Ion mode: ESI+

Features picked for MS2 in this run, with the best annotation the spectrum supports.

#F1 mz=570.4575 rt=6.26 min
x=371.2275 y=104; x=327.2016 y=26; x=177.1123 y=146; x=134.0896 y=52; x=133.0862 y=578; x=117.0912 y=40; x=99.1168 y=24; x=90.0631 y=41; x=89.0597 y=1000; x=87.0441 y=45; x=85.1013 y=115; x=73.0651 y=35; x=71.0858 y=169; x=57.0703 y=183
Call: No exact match. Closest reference: Polidocanol, CCCCCCCCCCCCOCCOCCOCCOCCOCCOCCOCCOCCOCCO ([M+NH4]+ 600.4681), shifted by -30.0106 (-CH2O). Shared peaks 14, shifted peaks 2. Ion C29H64NO9+, neutral C29H60O9. The link is tentative.
Assigned peaks: 327.2016 C14H31O8+; 177.1123 C8H17O4+; 133.0862 C6H13O3+; 117.0912 C6H13O2+; 99.1168 C7H15+; 89.0597 C4H9O2+; 87.0441 C4H7O2+; 85.1013 C6H13+; 73.0651 C4H9O+; 71.0858 C5H11+; 57.0703 C4H9+

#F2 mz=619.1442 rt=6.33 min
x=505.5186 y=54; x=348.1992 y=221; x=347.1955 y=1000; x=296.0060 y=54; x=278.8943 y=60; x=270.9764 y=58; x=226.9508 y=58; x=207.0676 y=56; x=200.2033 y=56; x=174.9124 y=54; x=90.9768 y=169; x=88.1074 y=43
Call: No annotation.

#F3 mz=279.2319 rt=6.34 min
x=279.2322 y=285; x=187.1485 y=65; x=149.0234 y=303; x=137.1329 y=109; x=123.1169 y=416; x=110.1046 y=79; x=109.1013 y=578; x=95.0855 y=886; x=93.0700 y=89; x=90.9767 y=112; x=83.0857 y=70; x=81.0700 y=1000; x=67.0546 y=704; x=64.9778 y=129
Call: The ion is C18H31O2+. Likely class: Fatty Acyls.
Assigned peaks: 279.2322 precursor; 137.1329 C10H17+; 123.1169 C9H15+; 109.1013 C8H13+; 95.0855 C7H11+; 93.0700 C7H9+; 83.0857 C6H11+; 81.0700 C6H9+; 67.0546 C5H7+

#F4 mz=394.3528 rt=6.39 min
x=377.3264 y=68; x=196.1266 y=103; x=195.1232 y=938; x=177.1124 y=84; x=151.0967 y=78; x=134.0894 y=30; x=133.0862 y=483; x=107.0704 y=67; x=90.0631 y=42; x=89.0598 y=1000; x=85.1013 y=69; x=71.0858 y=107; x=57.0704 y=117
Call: C21H48NO5+; most likely C21H44O5 as [M+NH4]+. No structure assigned.
Assigned peaks: 377.3264 C21H45O5+ loss of NH3; 195.1232 C8H19O5+; 151.0967 C6H15O4+; 107.0704 C4H11O3+; 85.1013 C6H13+; 71.0858 C5H11+; 57.0704 C4H9+
Structure candidates for C21H44O5 [M+NH4]+, most likely first: 2-[2-[2-(2-tridecoxyethoxy)ethoxy]ethoxy]ethanol, CCCCCCCCCCCCCOCCOCCOCCOCCO, p=30%; 2-[2-[2-[2-(11-methyldodecoxy)ethoxy]ethoxy]ethoxy]ethanol, CC(C)CCCCCCCCCCOCCOCCOCCOCCO, p=5%; other, p=65%

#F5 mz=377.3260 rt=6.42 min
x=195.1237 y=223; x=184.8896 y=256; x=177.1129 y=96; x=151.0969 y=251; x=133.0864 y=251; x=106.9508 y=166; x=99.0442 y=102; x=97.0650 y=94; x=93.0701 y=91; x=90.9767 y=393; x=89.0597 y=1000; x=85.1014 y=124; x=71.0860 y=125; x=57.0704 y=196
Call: C21H45O5+; most likely C21H44O5 as [M+H]+. No structure assigned.
Assigned peaks: 195.1237 C8H19O5+; 151.0969 C6H15O4+; 99.0442 C5H7O2+; 97.0650 C6H9O+; 93.0701 C7H9+; 85.1014 C6H13+; 71.0860 C5H11+; 57.0704 C4H9+
Structure candidates for C21H44O5 [M+H]+, most likely first: 2-[2-[2-(2-tridecoxyethoxy)ethoxy]ethoxy]ethanol, CCCCCCCCCCCCCOCCOCCOCCOCCO, p=49%; other, p=51%

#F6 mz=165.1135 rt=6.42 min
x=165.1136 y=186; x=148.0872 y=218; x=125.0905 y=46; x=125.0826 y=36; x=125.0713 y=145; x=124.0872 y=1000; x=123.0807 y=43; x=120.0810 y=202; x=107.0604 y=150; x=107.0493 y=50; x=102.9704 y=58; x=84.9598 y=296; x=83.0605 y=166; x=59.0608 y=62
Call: The ion is C8H13N4+.
Assigned peaks: 165.1136 precursor; 148.0872 C8H10N3+ loss of NH3; 124.0872 C6H10N3+ loss of C2H3N; 107.0604 C6H7N2+ loss of C2H6N2; 83.0605 C4H7N2+ loss of C4H6N2; 59.0608 C2H7N2+

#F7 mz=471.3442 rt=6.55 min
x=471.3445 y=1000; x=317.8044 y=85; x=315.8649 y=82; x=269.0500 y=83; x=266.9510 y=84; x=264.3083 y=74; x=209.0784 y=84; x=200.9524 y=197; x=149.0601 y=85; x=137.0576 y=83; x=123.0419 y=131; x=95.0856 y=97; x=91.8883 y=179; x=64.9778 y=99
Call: No confident match or formula.

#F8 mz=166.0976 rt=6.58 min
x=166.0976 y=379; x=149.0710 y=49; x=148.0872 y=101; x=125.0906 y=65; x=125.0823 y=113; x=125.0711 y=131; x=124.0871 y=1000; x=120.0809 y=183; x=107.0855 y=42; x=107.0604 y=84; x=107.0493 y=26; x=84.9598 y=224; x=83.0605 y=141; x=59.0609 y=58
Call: C8H12N3O+; most likely C8H11N3O as [M+H]+. No structure assigned.
Assigned peaks: 166.0976 precursor; 149.0710 C8H9N2O+ loss of NH3; 148.0872 C8H10N3+ loss of H2O; 125.0711 C6H9N2O+ loss of C2H3N; 124.0871 C6H10N3+ loss of C2H2O; 107.0604 C6H7N2+ loss of C2H5NO; 83.0605 C4H7N2+ loss of C4H5NO; 59.0609 C2H7N2+

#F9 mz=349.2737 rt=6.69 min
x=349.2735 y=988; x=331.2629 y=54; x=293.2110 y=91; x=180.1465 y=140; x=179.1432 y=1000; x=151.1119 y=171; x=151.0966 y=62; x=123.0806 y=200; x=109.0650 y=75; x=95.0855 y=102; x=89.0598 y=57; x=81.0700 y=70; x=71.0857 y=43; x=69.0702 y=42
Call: The ion is C22H37O3+.
Assigned peaks: 349.2735 precursor; 331.2629 C22H35O2+ loss of H2O; 293.2110 C18H29O3+ loss of C4H8; 179.1432 C12H19O+; 151.1119 C10H15O+; 123.0806 C8H11O+; 109.0650 C7H9O+; 95.0855 C7H11+; 81.0700 C6H9+; 71.0857 C5H11+; 69.0702 C5H9+

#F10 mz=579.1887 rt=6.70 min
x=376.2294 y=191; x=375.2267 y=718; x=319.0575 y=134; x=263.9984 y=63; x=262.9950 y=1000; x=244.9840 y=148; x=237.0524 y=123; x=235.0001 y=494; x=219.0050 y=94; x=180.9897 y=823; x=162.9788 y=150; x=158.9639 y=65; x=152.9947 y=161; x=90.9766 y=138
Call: Unassigned.

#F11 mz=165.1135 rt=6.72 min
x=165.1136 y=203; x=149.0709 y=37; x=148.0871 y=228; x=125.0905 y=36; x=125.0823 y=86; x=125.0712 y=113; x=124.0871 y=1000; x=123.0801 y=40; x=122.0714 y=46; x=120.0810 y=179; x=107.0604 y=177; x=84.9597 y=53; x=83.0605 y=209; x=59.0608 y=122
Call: The ion is C8H13N4+.
Assigned peaks: 165.1136 precursor; 148.0871 C8H10N3+ loss of NH3; 125.0823 C5H9N4+ loss of C3H4; 124.0871 C6H10N3+ loss of C2H3N; 122.0714 C6H8N3+ loss of C2H5N; 107.0604 C6H7N2+ loss of C2H6N2; 83.0605 C4H7N2+ loss of C4H6N2; 59.0608 C2H7N2+

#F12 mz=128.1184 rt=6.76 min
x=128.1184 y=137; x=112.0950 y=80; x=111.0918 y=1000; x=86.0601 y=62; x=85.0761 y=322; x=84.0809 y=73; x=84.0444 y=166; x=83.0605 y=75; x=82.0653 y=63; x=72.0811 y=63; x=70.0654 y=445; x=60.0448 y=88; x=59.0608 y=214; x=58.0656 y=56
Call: The ion is C6H14N3+.
Assigned peaks: 128.1184 precursor; 111.0918 C6H11N2+ loss of NH3; 85.0761 C4H9N2+ loss of C2H5N; 84.0809 C5H10N+ loss of CH4N2; 83.0605 C4H7N2+ loss of C2H7N; 82.0653 C5H8N+ loss of CH6N2; 72.0811 C4H10N+ loss of C2H4N2; 70.0654 C4H8N+ loss of C2H6N2; 59.0608 C2H7N2+ loss of C4H7N; 58.0656 C3H8N+ loss of C3H6N2
Structure candidates for C6H13N3 [M+H]+, most likely first: 2-(2-methyl-4,5-dihydroimidazol-1-yl)ethanamine, CC1=NCCN1CCN, p=10%; other, p=90%

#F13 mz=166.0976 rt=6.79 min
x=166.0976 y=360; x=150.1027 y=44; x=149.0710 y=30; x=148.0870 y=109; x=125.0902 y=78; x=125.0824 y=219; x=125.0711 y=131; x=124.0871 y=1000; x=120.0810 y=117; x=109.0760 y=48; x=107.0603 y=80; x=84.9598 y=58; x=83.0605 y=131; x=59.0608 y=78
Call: C8H12N3O+; most likely C8H11N3O as [M+H]+. No structure assigned.
Assigned peaks: 166.0976 precursor; 148.0870 C8H10N3+ loss of H2O; 125.0711 C6H9N2O+ loss of C2H3N; 124.0871 C6H10N3+ loss of C2H2O; 109.0760 C6H9N2+ loss of C2H3NO; 107.0603 C6H7N2+ loss of C2H5NO; 83.0605 C4H7N2+ loss of C4H5NO; 59.0608 C2H7N2+
Structure candidates for C8H11N3O [M+H]+, most likely first: N-(2,5-dimethylpyrimidin-4-yl)acetamide, CC(=O)Nc1nc(C)ncc1C (in silico), p=9%; CC(=O)Nc1cnc(C)nc1C (in silico), p=4%; CC(=O)Nc1nc(C)cnc1C (in silico), p=4%; other, p=83%

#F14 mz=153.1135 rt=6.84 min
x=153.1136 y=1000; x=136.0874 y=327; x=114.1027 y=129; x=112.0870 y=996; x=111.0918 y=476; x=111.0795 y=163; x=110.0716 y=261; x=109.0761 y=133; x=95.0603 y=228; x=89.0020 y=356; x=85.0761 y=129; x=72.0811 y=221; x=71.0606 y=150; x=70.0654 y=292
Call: The ion is C7H13N4+.
Assigned peaks: 153.1136 precursor; 136.0874 C7H10N3+ loss of NH3; 114.1027 C5H12N3+ loss of C2HN; 112.0870 C5H10N3+ loss of C2H3N; 111.0918 C6H11N2+ loss of CH2N2; 110.0716 C5H8N3+ loss of C2H5N; 109.0761 C6H9N2+ loss of CH4N2; 95.0603 C5H7N2+ loss of C2H6N2; 85.0761 C4H9N2+ loss of C3H4N2; 72.0811 C4H10N+ loss of C3H3N3; 71.0606 C3H7N2+ loss of C4H6N2; 70.0654 C4H8N+ loss of C3H5N3

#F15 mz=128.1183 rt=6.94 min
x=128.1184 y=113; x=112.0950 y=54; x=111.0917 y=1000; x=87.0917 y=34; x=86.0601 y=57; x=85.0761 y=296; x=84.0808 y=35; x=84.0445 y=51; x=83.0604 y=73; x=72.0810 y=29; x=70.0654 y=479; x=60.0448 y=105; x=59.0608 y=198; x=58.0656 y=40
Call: The ion is C6H14N3+.
Assigned peaks: 128.1184 precursor; 111.0917 C6H11N2+ loss of NH3; 85.0761 C4H9N2+ loss of C2H5N; 83.0604 C4H7N2+ loss of C2H7N; 70.0654 C4H8N+ loss of C2H6N2; 59.0608 C2H7N2+ loss of C4H7N
Structure candidates for C6H13N3 [M+H]+, most likely first: 2-(2-methyl-4,5-dihydroimidazol-1-yl)ethanamine, CC1=NCCN1CCN, p=10%; other, p=90%

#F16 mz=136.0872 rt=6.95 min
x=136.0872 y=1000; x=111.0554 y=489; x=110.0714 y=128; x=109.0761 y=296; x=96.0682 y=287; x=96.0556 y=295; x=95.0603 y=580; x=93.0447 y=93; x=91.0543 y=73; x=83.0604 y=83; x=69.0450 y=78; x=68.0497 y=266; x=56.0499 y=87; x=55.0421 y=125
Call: The ion is C7H10N3+.
Assigned peaks: 136.0872 precursor; 110.0714 C5H8N3+ loss of C2H2; 109.0761 C6H9N2+ loss of HCN; 96.0556 C4H6N3+ loss of C3H4; 95.0603 C5H7N2+ loss of C2H3N; 93.0447 C5H5N2+ loss of C2H5N; 83.0604 C4H7N2+ loss of C3H3N; 69.0450 C3H5N2+ loss of C4H5N; 68.0497 C4H6N+ loss of C3H4N2; 56.0499 C3H6N+ loss of C4H4N2

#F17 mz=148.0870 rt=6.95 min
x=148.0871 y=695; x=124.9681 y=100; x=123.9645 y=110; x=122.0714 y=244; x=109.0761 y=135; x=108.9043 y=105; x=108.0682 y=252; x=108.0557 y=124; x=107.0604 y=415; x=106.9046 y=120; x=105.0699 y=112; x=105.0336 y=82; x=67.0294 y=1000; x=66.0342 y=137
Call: No annotation.

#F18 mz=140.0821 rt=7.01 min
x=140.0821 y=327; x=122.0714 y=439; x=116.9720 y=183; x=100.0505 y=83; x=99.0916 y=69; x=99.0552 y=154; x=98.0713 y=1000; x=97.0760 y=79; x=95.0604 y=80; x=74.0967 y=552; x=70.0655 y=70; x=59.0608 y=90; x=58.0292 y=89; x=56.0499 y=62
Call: C6H10N3O+; most likely C6H9N3O as [M+H]+. No structure assigned.
Assigned peaks: 140.0821 precursor; 122.0714 C6H8N3+ loss of H2O; 100.0505 C3H6N3O+ loss of C3H4; 99.0552 C4H7N2O+ loss of C2H3N; 98.0713 C4H8N3+ loss of C2H2O; 97.0760 C5H9N2+ loss of HNCO; 95.0604 C5H7N2+ loss of CH3NO; 70.0655 C4H8N+ loss of C2H2N2O; 59.0608 C2H7N2+ loss of C4H3NO; 58.0292 C2H4NO+ loss of C4H6N2; 56.0499 C3H6N+ loss of C3H4N2O

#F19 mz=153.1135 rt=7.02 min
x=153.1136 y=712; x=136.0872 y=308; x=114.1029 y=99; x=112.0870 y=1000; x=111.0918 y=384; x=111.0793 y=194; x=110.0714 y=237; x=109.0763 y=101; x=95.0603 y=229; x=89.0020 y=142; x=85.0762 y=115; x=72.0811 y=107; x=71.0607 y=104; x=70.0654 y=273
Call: The ion is C7H13N4+.
Assigned peaks: 153.1136 precursor; 136.0872 C7H10N3+ loss of NH3; 114.1029 C5H12N3+ loss of C2HN; 112.0870 C5H10N3+ loss of C2H3N; 111.0918 C6H11N2+ loss of CH2N2; 110.0714 C5H8N3+ loss of C2H5N; 109.0763 C6H9N2+ loss of CH4N2; 95.0603 C5H7N2+ loss of C2H6N2; 85.0762 C4H9N2+ loss of C3H4N2; 72.0811 C4H10N+ loss of C3H3N3; 71.0607 C3H7N2+ loss of C4H6N2; 70.0654 C4H8N+ loss of C3H5N3

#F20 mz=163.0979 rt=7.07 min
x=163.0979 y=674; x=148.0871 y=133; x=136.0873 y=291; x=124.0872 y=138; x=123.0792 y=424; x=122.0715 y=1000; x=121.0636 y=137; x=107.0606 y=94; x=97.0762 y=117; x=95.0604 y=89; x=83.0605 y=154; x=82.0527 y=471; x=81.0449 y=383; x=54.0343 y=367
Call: The ion is C8H11N4+.
Assigned peaks: 163.0979 precursor; 136.0873 C7H10N3+ loss of HCN; 124.0872 C6H10N3+ loss of C2HN; 123.0792 C6H9N3+•; 122.0715 C6H8N3+ loss of C2H3N; 121.0636 C6H7N3+•; 107.0606 C6H7N2+ loss of C2H4N2; 97.0762 C5H9N2+ loss of C3H2N2; 95.0604 C5H7N2+ loss of C3H4N2; 83.0605 C4H7N2+ loss of C4H4N2; 81.0449 C4H5N2+ loss of C4H6N2; 54.0343 C3H4N+

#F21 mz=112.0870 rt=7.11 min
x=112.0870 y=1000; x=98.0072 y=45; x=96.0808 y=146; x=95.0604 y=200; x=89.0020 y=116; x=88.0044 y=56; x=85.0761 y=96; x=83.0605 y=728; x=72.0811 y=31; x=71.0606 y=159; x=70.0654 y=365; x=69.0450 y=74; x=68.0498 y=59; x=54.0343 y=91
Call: C5H10N3+; most likely C5H9N3 as [M+H]+. No structure assigned.
Assigned peaks: 112.0870 precursor; 95.0604 C5H7N2+ loss of NH3; 85.0761 C4H9N2+ loss of HCN; 83.0605 C4H7N2+ loss of CH3N; 72.0811 C4H10N+ loss of CN2; 71.0606 C3H7N2+ loss of C2H3N; 70.0654 C4H8N+ loss of CH2N2; 69.0450 C3H5N2+ loss of C2H5N; 68.0498 C4H6N+ loss of CH4N2; 54.0343 C3H4N+ loss of C2H6N2

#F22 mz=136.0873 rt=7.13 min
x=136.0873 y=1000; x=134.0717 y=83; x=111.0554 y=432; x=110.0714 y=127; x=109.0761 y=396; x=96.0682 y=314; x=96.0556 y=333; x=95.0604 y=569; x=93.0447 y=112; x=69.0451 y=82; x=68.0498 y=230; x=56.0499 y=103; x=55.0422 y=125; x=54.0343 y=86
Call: The ion is C7H10N3+.
Assigned peaks: 136.0873 precursor; 110.0714 C5H8N3+ loss of C2H2; 109.0761 C6H9N2+ loss of HCN; 96.0556 C4H6N3+ loss of C3H4; 95.0604 C5H7N2+ loss of C2H3N; 93.0447 C5H5N2+ loss of C2H5N; 69.0451 C3H5N2+ loss of C4H5N; 68.0498 C4H6N+ loss of C3H4N2; 56.0499 C3H6N+ loss of C4H4N2; 54.0343 C3H4N+ loss of C4H6N2

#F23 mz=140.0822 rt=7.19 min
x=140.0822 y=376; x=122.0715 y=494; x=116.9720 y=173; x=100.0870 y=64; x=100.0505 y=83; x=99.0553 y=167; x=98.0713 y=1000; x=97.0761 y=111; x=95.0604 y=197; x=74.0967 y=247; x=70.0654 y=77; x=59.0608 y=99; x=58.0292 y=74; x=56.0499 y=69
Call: C6H10N3O+; most likely C6H9N3O as [M+H]+. No structure assigned.
Assigned peaks: 140.0822 precursor; 122.0715 C6H8N3+ loss of H2O; 100.0505 C3H6N3O+ loss of C3H4; 99.0553 C4H7N2O+ loss of C2H3N; 98.0713 C4H8N3+ loss of C2H2O; 97.0761 C5H9N2+ loss of HNCO; 95.0604 C5H7N2+ loss of CH3NO; 70.0654 C4H8N+ loss of C2H2N2O; 59.0608 C2H7N2+ loss of C4H3NO; 58.0292 C2H4NO+ loss of C4H6N2; 56.0499 C3H6N+ loss of C3H4N2O

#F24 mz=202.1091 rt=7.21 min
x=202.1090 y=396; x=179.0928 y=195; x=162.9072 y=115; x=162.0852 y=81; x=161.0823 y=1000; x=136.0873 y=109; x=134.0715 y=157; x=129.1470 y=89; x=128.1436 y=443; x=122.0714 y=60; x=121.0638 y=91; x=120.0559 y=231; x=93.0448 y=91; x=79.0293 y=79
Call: The ion is C10H12N5+.
Assigned peaks: 202.1090 precursor; 161.0823 C8H9N4+ loss of C2H3N; 136.0873 C7H10N3+ loss of C3H2N2; 134.0715 C7H8N3+ loss of C3H4N2; 122.0714 C6H8N3+ loss of C4H4N2; 120.0559 C6H6N3+ loss of C4H6N2; 93.0448 C5H5N2+; 79.0293 C4H3N2+

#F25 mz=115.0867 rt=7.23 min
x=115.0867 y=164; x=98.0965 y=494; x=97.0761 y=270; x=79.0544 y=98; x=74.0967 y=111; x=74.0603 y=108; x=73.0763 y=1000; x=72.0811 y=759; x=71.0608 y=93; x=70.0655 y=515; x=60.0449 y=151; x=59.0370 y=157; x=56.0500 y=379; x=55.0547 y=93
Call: C5H11N2O+; most likely C5H10N2O as [M+H]+. No structure assigned.
Assigned peaks: 115.0867 precursor; 97.0761 C5H9N2+ loss of H2O; 74.0603 C3H8NO+ loss of C2H3N; 73.0763 C3H9N2+ loss of C2H2O; 72.0811 C4H10N+ loss of HNCO; 71.0608 C3H7N2+ loss of C2H4O; 70.0655 C4H8N+ loss of CH3NO; 60.0449 C2H6NO+ loss of C3H5N; 56.0500 C3H6N+ loss of C2H5NO; 55.0547 C4H7+ loss of CH4N2O

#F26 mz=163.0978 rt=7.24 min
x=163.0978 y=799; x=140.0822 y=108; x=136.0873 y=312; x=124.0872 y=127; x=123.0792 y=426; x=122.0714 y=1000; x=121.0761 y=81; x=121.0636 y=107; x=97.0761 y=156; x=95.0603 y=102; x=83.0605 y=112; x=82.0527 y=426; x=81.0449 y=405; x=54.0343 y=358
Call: The ion is C8H11N4+.
Assigned peaks: 163.0978 precursor; 136.0873 C7H10N3+ loss of HCN; 124.0872 C6H10N3+ loss of C2HN; 123.0792 C6H9N3+•; 122.0714 C6H8N3+ loss of C2H3N; 121.0761 C7H9N2+ loss of CH2N2; 121.0636 C6H7N3+•; 97.0761 C5H9N2+ loss of C3H2N2; 95.0603 C5H7N2+ loss of C3H4N2; 83.0605 C4H7N2+ loss of C4H4N2; 81.0449 C4H5N2+ loss of C4H6N2; 54.0343 C3H4N+

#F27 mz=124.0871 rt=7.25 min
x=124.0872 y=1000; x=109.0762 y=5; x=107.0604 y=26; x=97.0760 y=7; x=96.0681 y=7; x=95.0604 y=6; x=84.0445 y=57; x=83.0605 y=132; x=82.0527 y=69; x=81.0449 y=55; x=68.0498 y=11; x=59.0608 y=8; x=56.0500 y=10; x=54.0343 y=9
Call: The ion is C6H10N3+.
Assigned peaks: 124.0872 precursor; 107.0604 C6H7N2+ loss of NH3; 97.0760 C5H9N2+ loss of HCN; 95.0604 C5H7N2+ loss of CH3N; 83.0605 C4H7N2+ loss of C2H3N; 81.0449 C4H5N2+ loss of C2H5N; 68.0498 C4H6N+ loss of C2H4N2; 59.0608 C2H7N2+ loss of C4H3N; 56.0500 C3H6N+ loss of C3H4N2; 54.0343 C3H4N+ loss of C3H6N2

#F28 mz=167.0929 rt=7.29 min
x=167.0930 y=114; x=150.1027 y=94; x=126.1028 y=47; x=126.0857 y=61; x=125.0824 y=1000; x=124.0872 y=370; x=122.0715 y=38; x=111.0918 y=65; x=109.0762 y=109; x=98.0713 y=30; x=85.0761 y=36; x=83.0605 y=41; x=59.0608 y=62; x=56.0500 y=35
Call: C7H11N4O+; most likely C7H10N4O as [M+H]+. No structure assigned.
Assigned peaks: 167.0930 precursor; 125.0824 C5H9N4+ loss of C2H2O; 124.0872 C6H10N3+ loss of HNCO; 111.0918 C6H11N2+ loss of CN2O; 109.0762 C6H9N2+ loss of CH2N2O; 83.0605 C4H7N2+ loss of C3H4N2O; 59.0608 C2H7N2+
Structure candidates for C7H10N4O [M+H]+, most likely first: CC(=O)Nc1nc(C)nc(C)n1 (in silico), p=6%; CC(=O)Nc1nnc(C)c(C)n1 (in silico), p=5%; N-[6-(methylamino)pyrimidin-4-yl]acetamide, CNc1cc(NC(C)=O)ncn1, p=4%; other, p=85%

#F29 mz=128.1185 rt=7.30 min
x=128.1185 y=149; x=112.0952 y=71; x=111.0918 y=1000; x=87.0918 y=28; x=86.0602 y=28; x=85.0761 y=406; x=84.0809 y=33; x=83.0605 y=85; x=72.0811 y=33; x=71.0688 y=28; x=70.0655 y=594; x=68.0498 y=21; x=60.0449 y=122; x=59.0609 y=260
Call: The ion is C6H14N3+.
Assigned peaks: 128.1185 precursor; 111.0918 C6H11N2+ loss of NH3; 85.0761 C4H9N2+ loss of C2H5N; 83.0605 C4H7N2+ loss of C2H7N; 70.0655 C4H8N+ loss of C2H6N2; 59.0609 C2H7N2+ loss of C4H7N
Structure candidates for C6H13N3 [M+H]+, most likely first: 2-(2-methyl-4,5-dihydroimidazol-1-yl)ethanamine, CC1=NCCN1CCN, p=10%; other, p=90%

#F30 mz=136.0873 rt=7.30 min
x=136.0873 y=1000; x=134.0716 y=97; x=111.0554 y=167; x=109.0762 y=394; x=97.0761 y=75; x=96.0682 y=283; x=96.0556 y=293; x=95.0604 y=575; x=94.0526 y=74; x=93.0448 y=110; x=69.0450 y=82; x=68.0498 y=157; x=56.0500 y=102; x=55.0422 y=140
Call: The ion is C7H10N3+.
Assigned peaks: 136.0873 precursor; 109.0762 C6H9N2+ loss of HCN; 97.0761 C5H9N2+ loss of C2HN; 96.0556 C4H6N3+ loss of C3H4; 95.0604 C5H7N2+ loss of C2H3N; 94.0526 C5H6N2+•; 93.0448 C5H5N2+ loss of C2H5N; 69.0450 C3H5N2+ loss of C4H5N; 68.0498 C4H6N+ loss of C3H4N2; 56.0500 C3H6N+ loss of C4H4N2

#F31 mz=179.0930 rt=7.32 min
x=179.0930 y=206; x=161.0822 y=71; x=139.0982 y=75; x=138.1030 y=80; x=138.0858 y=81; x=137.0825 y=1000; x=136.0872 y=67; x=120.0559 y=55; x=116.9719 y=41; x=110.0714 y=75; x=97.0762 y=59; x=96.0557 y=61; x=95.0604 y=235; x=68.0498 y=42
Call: The ion is C8H11N4O+.
Assigned peaks: 179.0930 precursor; 161.0822 C8H9N4+ loss of H2O; 137.0825 C6H9N4+ loss of C2H2O; 136.0872 C7H10N3+ loss of HNCO; 120.0559 C6H6N3+ loss of C2H5NO; 110.0714 C5H8N3+ loss of C3H3NO; 97.0762 C5H9N2+ loss of C3H2N2O; 96.0557 C4H6N3+ loss of C4H5NO; 95.0604 C5H7N2+ loss of C3H4N2O; 68.0498 C4H6N+

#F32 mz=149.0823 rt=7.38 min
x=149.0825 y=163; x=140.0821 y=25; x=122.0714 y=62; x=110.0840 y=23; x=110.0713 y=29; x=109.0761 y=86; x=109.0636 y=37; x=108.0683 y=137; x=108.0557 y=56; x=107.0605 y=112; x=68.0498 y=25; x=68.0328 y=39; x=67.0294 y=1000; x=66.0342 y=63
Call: The ion is C7H9N4+.
Assigned peaks: 149.0825 precursor; 122.0714 C6H8N3+ loss of HCN; 109.0761 C6H9N2+ loss of CN2; 108.0683 C6H8N2+•; 108.0557 C5H6N3+ loss of C2H3N; 107.0605 C6H7N2+ loss of CH2N2; 67.0294 C3H3N2+ loss of C4H6N2; 66.0342 C4H4N+ loss of C3H5N3

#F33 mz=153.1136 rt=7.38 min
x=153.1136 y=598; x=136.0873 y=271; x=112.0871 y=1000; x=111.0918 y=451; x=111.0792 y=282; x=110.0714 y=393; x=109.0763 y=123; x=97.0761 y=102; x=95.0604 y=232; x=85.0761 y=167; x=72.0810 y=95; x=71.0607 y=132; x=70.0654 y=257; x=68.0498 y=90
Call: The ion is C7H13N4+.
Assigned peaks: 153.1136 precursor; 136.0873 C7H10N3+ loss of NH3; 112.0871 C5H10N3+ loss of C2H3N; 111.0918 C6H11N2+ loss of CH2N2; 110.0714 C5H8N3+ loss of C2H5N; 109.0763 C6H9N2+ loss of CH4N2; 97.0761 C5H9N2+ loss of C2H4N2; 95.0604 C5H7N2+ loss of C2H6N2; 85.0761 C4H9N2+ loss of C3H4N2; 72.0810 C4H10N+ loss of C3H3N3; 71.0607 C3H7N2+ loss of C4H6N2; 70.0654 C4H8N+ loss of C3H5N3; 68.0498 C4H6N+ loss of C3H7N3
